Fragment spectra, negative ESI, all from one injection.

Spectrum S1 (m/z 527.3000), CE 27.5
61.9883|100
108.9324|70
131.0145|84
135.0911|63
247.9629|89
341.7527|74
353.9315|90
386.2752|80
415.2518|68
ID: No confident match or formula.

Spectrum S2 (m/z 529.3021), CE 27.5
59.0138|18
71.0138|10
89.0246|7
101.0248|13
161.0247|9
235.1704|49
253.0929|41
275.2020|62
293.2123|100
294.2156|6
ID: Composition C27H45O10-; not identified further. Likely class: Fatty Acyls. Confidence 0.98.
Annotated peaks: 59.0138 = C2H3O2-; 71.0138 = C3H3O2-; 89.0246 = C3H5O3-; 101.0248 = C4H5O3-; 161.0247 = C9H5O3-; 235.1704 = C15H23O2-; 253.0929 = C9H17O8-; 275.2020 = C18H27O2-; 293.2123 = C18H29O3-

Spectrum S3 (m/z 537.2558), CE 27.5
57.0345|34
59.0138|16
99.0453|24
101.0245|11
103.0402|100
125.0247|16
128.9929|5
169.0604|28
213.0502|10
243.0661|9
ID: C24H41O13-; most likely C24H42O13 as [M-H]-. No structure assigned. Confidence 0.95.
Annotated peaks: 57.0345 = C3H5O-; 59.0138 = C2H3O2-; 99.0453 = C5H7O2-; 101.0245 = C4H5O3-; 103.0402 = C4H7O3-; 125.0247 = C6H5O3-; 243.0661 = C14H11O4-

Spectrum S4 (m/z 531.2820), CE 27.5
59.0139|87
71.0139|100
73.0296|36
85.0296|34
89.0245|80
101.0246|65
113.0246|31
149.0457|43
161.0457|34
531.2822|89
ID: Composition C26H43O11-; not identified further. Likely class: Prenol lipids. Confidence 0.99.
Annotated peaks: 59.0139 = C2H3O2-; 71.0139 = C3H3O2-; 73.0296 = C3H5O2-; 85.0296 = C4H5O2-; 89.0245 = C3H5O3-; 101.0246 = C4H5O3-; 113.0246 = C5H5O3-; 149.0457 = C5H9O5-; 161.0457 = C6H9O5-; 531.2822 = C26H43O11- (precursor)

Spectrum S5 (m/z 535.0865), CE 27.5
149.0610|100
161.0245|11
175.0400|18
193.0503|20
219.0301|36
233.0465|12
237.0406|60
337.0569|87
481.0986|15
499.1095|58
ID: C21H24ClO14-; most likely C21H24O14 as [M+Cl]-. No structure assigned. Confidence 0.96.
Annotated peaks: 149.0610 = C9H9O2-; 161.0245 = C9H5O3-; 175.0400 = C10H7O3-; 193.0503 = C10H9O4-; 219.0301 = C11H7O5-; 233.0465 = C12H9O5-; 237.0406 = C11H9O6-; 337.0569 = C15H13O9- (loss of C6H11ClO5); 481.0986 = C21H21O13- (loss of H3ClO); 499.1095 = C21H23O14- (loss of HCl)

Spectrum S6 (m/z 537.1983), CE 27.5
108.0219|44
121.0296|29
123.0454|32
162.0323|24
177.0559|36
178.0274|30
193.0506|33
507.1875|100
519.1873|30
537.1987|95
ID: C26H33O12-; most likely C26H34O12 as [M-H]-. No structure assigned. Confidence 1.00.
Annotated peaks: 108.0219 = C6H4O2-•; 121.0296 = C7H5O2-; 123.0454 = C7H7O2-; 162.0323 = C9H6O3-•; 177.0559 = C10H9O3-; 178.0274 = C9H6O4-•; 193.0506 = C10H9O4-; 507.1875 = C25H31O11- (loss of CH2O); 519.1873 = C26H31O11- (loss of H2O); 537.1987 = C26H33O12- (precursor)

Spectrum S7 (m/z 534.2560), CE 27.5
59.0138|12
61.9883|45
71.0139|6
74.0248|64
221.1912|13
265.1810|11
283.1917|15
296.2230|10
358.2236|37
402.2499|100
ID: Formula only (level 4): ion C24H40NO12-; adduct uncertain.
Annotated peaks: 59.0138 = C2H3O2-; 71.0139 = C3H3O2-; 74.0248 = C2H4NO2-; 221.1912 = C15H25O-; 265.1810 = C16H25O3-; 283.1917 = C16H27O4-; 296.2230 = C17H30NO3-; 358.2236 = C18H32NO6- (loss of C6H8O6); 402.2499 = C20H36NO7- (loss of C4H4O5)

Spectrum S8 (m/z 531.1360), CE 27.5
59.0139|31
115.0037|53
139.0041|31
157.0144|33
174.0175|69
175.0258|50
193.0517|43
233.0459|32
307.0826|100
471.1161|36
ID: Composition C22H27O15-; not identified further. Confidence 0.94.
Annotated peaks: 59.0139 = C2H3O2-; 115.0037 = C4H3O4-; 157.0144 = C6H5O5-; 174.0175 = C6H6O6-•; 175.0258 = C6H7O6-; 193.0517 = C10H9O4-; 233.0459 = C12H9O5-; 307.0826 = C15H15O7-; 471.1161 = C20H23O13- (loss of C2H4O2)

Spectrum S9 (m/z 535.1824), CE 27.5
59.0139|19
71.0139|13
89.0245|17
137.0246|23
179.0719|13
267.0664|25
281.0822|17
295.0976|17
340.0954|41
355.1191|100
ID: C26H31O12-; most likely C26H32O12 as [M-H]-. No structure assigned. Confidence 0.91.
Annotated peaks: 59.0139 = C2H3O2-; 71.0139 = C3H3O2-; 89.0245 = C3H5O3-; 137.0246 = C7H5O3-; 179.0719 = C10H11O3-; 267.0664 = C16H11O4-; 281.0822 = C17H13O4-; 295.0976 = C18H15O4-; 340.0954 = C19H16O6-•; 355.1191 = C20H19O6- (loss of C6H12O6)

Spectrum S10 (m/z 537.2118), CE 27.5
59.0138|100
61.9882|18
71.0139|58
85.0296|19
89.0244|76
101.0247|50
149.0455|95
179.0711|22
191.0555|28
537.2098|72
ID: Composition C24H38ClO11-; not identified further. Confidence 0.96.
Annotated peaks: 59.0138 = C2H3O2-; 71.0139 = C3H3O2-; 85.0296 = C4H5O2-; 89.0244 = C3H5O3-; 101.0247 = C4H5O3-; 149.0455 = C5H9O5-; 179.0711 = C10H11O3-; 191.0555 = C7H11O6-; 537.2098 = C24H38ClO11- (precursor)

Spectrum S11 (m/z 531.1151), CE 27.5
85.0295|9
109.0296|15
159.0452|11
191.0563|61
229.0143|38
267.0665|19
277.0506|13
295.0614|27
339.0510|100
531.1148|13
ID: Composition C25H23O13-; not identified further. Confidence 0.99.
Annotated peaks: 85.0295 = C4H5O2-; 109.0296 = C6H5O2-; 159.0452 = C10H7O2-; 191.0563 = C7H11O6-; 267.0665 = C16H11O4-; 277.0506 = C17H9O4-; 295.0614 = C17H11O5-; 339.0510 = C18H11O7- (loss of C7H12O6); 531.1148 = C25H23O13- (precursor)

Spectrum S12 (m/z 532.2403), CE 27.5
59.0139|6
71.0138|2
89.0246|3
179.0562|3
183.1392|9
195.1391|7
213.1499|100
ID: Level 4: C24H38NO12-.
Annotated peaks: 59.0139 = C2H3O2-; 183.1392 = C11H19O2-; 195.1391 = C12H19O2-; 213.1499 = C12H21O3-

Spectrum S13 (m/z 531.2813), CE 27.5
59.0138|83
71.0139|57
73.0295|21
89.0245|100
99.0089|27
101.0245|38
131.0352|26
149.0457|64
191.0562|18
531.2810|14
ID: C26H43O11-; most likely C26H44O11 as [M-H]-. No structure assigned. Likely class: Prenol lipids. Confidence 0.97.
Annotated peaks: 59.0138 = C2H3O2-; 71.0139 = C3H3O2-; 73.0295 = C3H5O2-; 89.0245 = C3H5O3-; 99.0089 = C4H3O3-; 101.0245 = C4H5O3-; 131.0352 = C5H7O4-; 149.0457 = C5H9O5-; 191.0562 = C7H11O6-; 531.2810 = C26H43O11- (precursor)

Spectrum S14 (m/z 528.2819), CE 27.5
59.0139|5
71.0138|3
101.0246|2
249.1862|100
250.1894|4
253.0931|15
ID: Unassigned.

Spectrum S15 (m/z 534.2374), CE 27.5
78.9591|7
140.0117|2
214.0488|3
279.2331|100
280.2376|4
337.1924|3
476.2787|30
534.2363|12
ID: No annotation.

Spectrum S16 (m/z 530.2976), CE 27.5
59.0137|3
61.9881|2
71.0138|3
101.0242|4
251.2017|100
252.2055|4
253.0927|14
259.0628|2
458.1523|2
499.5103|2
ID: Unassigned.

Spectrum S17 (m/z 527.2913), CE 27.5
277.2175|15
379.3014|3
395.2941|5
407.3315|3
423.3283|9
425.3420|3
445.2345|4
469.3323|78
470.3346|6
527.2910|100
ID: Not annotated.

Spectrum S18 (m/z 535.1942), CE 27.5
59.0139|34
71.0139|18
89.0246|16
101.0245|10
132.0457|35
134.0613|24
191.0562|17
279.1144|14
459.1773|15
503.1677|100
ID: C25H31N2O11-; most likely C25H32N2O11 as [M-H]-. No structure assigned. Confidence 0.90.
Annotated peaks: 59.0139 = C2H3O2-; 71.0139 = C3H3O2-; 89.0246 = C3H5O3-; 101.0245 = C4H5O3-; 132.0457 = C8H6NO-; 134.0613 = C8H8NO-; 191.0562 = C7H11O6-; 279.1144 = C17H15N2O2-; 459.1773 = C23H27N2O8- (loss of C2H4O3); 503.1677 = C24H27N2O10- (loss of CH4O)

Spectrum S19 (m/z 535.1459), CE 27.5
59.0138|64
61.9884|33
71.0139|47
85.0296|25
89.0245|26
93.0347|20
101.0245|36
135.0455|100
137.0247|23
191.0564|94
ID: Best ion formula, uncertain: C25H27O13-. Confidence 0.78.
Annotated peaks: 59.0138 = C2H3O2-; 71.0139 = C3H3O2-; 85.0296 = C4H5O2-; 89.0245 = C3H5O3-; 93.0347 = C6H5O-; 101.0245 = C4H5O3-; 135.0455 = C8H7O2-; 137.0247 = C7H5O3-; 191.0564 = C7H11O6-

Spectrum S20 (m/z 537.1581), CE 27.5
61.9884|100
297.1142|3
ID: No confident match or formula.

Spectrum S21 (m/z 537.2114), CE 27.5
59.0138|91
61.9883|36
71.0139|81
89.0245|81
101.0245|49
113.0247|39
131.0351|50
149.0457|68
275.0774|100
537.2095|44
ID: Composition C24H38ClO11-; not identified further. Confidence 0.96.
Annotated peaks: 59.0138 = C2H3O2-; 71.0139 = C3H3O2-; 89.0245 = C3H5O3-; 101.0245 = C4H5O3-; 113.0247 = C5H5O3-; 131.0351 = C5H7O4-; 149.0457 = C5H9O5-; 275.0774 = C11H15O8-; 537.2095 = C24H38ClO11- (precursor)

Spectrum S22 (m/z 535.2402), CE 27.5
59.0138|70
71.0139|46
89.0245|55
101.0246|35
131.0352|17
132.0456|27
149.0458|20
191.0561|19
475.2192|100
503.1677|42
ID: Composition C24H39O13-; not identified further. Confidence 0.99.
Annotated peaks: 59.0138 = C2H3O2-; 71.0139 = C3H3O2-; 89.0245 = C3H5O3-; 101.0246 = C4H5O3-; 131.0352 = C5H7O4-; 149.0458 = C5H9O5-; 191.0561 = C7H11O6-; 475.2192 = C22H35O11- (loss of C2H4O2)

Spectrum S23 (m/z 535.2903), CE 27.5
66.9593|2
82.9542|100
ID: Unknown.

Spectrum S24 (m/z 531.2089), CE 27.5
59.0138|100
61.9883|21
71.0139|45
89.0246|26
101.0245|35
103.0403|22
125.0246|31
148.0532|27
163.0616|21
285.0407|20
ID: Composition C24H35O13-; not identified further. Confidence 0.99.
Annotated peaks: 59.0138 = C2H3O2-; 71.0139 = C3H3O2-; 89.0246 = C3H5O3-; 101.0245 = C4H5O3-; 103.0403 = C4H7O3-; 125.0246 = C6H5O3-; 148.0532 = C9H8O2-•; 163.0616 = C6H11O5-; 285.0407 = C15H9O6-

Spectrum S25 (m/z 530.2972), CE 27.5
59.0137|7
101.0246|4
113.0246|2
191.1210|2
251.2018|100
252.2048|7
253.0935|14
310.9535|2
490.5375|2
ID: Not annotated.

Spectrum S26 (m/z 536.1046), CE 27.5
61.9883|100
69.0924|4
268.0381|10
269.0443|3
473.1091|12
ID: No annotation.

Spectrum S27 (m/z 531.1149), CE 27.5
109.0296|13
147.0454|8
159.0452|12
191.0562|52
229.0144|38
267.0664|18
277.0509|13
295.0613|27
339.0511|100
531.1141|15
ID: Composition C25H23O13-; not identified further. Confidence 0.99.
Annotated peaks: 109.0296 = C6H5O2-; 147.0454 = C9H7O2-; 159.0452 = C10H7O2-; 191.0562 = C7H11O6-; 267.0664 = C16H11O4-; 277.0509 = C17H9O4-; 295.0613 = C17H11O5-; 339.0511 = C18H11O7- (loss of C7H12O6); 531.1141 = C25H23O13- (precursor)

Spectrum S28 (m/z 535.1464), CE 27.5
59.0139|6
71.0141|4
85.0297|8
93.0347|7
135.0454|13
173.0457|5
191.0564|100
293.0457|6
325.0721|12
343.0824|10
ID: C25H27O13-; most likely C25H28O13 as [M-H]-. No structure assigned. Confidence 0.75.
Annotated peaks: 59.0139 = C2H3O2-; 85.0297 = C4H5O2-; 93.0347 = C6H5O-; 135.0454 = C8H7O2-; 173.0457 = C7H9O5-; 191.0564 = C7H11O6-; 293.0457 = C17H9O5-; 325.0721 = C18H13O6-; 343.0824 = C18H15O7- (loss of C7H12O6)

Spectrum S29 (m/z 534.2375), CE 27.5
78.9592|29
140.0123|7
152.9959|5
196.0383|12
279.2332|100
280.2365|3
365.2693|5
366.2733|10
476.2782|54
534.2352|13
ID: No annotation.

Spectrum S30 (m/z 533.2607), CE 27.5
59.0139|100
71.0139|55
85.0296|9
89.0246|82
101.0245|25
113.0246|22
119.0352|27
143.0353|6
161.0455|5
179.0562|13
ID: Composition C25H41O12-; not identified further. Confidence 1.00.
Annotated peaks: 59.0139 = C2H3O2-; 71.0139 = C3H3O2-; 85.0296 = C4H5O2-; 89.0246 = C3H5O3-; 101.0245 = C4H5O3-; 113.0246 = C5H5O3-; 119.0352 = C4H7O4-; 143.0353 = C6H7O4-; 161.0455 = C6H9O5-; 179.0562 = C6H11O6-

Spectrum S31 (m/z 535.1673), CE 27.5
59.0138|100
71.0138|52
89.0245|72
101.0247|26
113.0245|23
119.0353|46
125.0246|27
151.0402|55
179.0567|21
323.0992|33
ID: Composition C22H31O15-; not identified further. Confidence 1.00.
Annotated peaks: 59.0138 = C2H3O2-; 71.0138 = C3H3O2-; 89.0245 = C3H5O3-; 101.0247 = C4H5O3-; 113.0245 = C5H5O3-; 119.0353 = C4H7O4-; 125.0246 = C6H5O3-; 151.0402 = C8H7O3-; 179.0567 = C6H11O6-; 323.0992 = C12H19O10-

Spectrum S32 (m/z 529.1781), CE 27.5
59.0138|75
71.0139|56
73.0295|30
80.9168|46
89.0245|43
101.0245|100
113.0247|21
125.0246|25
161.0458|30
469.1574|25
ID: Level 3: related to the [M-H]- ion of Melezitose, OCC1OC(OC2C(O)C(CO)OC2(CO)OC2OC(CO)C(O)C(O)C2O)C(O)C(O)C1O, with +C2H2 (+26.0157 Da). So [M-H]- of C20H34O16. The link is tentative.
Annotated peaks: 59.0138 = C2H3O2-; 71.0139 = C3H3O2-; 73.0295 = C3H5O2-; 89.0245 = C3H5O3-; 101.0245 = C4H5O3-; 113.0247 = C5H5O3-; 125.0246 = C6H5O3-; 161.0458 = C6H9O5-

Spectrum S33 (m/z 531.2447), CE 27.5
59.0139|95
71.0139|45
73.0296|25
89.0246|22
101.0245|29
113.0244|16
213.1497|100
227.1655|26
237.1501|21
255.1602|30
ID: Best ion formula, uncertain: C25H39O12-. Confidence 0.88.
Annotated peaks: 59.0139 = C2H3O2-; 71.0139 = C3H3O2-; 73.0296 = C3H5O2-; 89.0246 = C3H5O3-; 101.0245 = C4H5O3-; 113.0244 = C5H5O3-; 213.1497 = C12H21O3-; 227.1655 = C13H23O3-; 237.1501 = C14H21O3-; 255.1602 = C14H23O4-

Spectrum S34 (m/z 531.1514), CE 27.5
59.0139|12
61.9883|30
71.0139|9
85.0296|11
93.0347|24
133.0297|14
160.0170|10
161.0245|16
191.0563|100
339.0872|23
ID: Composition C26H27O12-; not identified further. Likely class: Organooxygen compounds. Confidence 0.99.
Annotated peaks: 59.0139 = C2H3O2-; 71.0139 = C3H3O2-; 85.0296 = C4H5O2-; 93.0347 = C6H5O-; 133.0297 = C8H5O2-; 161.0245 = C9H5O3-; 191.0563 = C7H11O6-; 339.0872 = C19H15O6- (loss of C7H12O6)

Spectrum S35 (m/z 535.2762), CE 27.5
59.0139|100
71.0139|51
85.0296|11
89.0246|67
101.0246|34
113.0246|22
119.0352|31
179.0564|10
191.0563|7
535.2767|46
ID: C25H43O12-; most likely C25H44O12 as [M-H]-. No structure assigned. Confidence 0.98.
Annotated peaks: 59.0139 = C2H3O2-; 71.0139 = C3H3O2-; 85.0296 = C4H5O2-; 89.0246 = C3H5O3-; 101.0246 = C4H5O3-; 113.0246 = C5H5O3-; 119.0352 = C4H7O4-; 179.0564 = C6H11O6-; 191.0563 = C7H11O6-; 535.2767 = C25H43O12- (precursor)

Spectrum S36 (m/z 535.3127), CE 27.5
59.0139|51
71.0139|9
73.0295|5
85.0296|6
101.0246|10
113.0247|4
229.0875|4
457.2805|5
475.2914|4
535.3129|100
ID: C26H47O11-; most likely C26H48O11 as [M-H]-. No structure assigned. Confidence 0.93.
Annotated peaks: 59.0139 = C2H3O2-; 71.0139 = C3H3O2-; 73.0295 = C3H5O2-; 85.0296 = C4H5O2-; 101.0246 = C4H5O3-; 113.0247 = C5H5O3-; 229.0875 = C14H13O3-; 457.2805 = C24H41O8- (loss of C2H6O3); 475.2914 = C24H43O9- (loss of C2H4O2); 535.3129 = C26H47O11- (precursor)

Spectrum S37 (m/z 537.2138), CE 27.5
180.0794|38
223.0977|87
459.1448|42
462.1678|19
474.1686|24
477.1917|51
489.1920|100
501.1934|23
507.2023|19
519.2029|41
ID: Level 4: C30H33O9-.
Annotated peaks: 180.0794 = C10H12O3-•; 223.0977 = C12H15O4-; 459.1448 = C27H23O7- (loss of C3H10O2); 462.1678 = C27H26O7-•; 474.1686 = C28H26O7-•; 477.1917 = C28H29O7- (loss of C2H4O2); 489.1920 = C29H29O7- (loss of CH4O2); 501.1934 = C30H29O7- (loss of 2 H2O); 507.2023 = C29H31O8- (loss of CH2O); 519.2029 = C30H31O8- (loss of H2O)

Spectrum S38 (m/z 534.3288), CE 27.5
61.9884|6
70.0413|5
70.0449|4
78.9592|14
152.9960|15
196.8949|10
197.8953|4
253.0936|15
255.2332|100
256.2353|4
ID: No confident match or formula.

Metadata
Organism listed for the study: Clematis chinensis
Mass spectrometer: Q Exactive
Project: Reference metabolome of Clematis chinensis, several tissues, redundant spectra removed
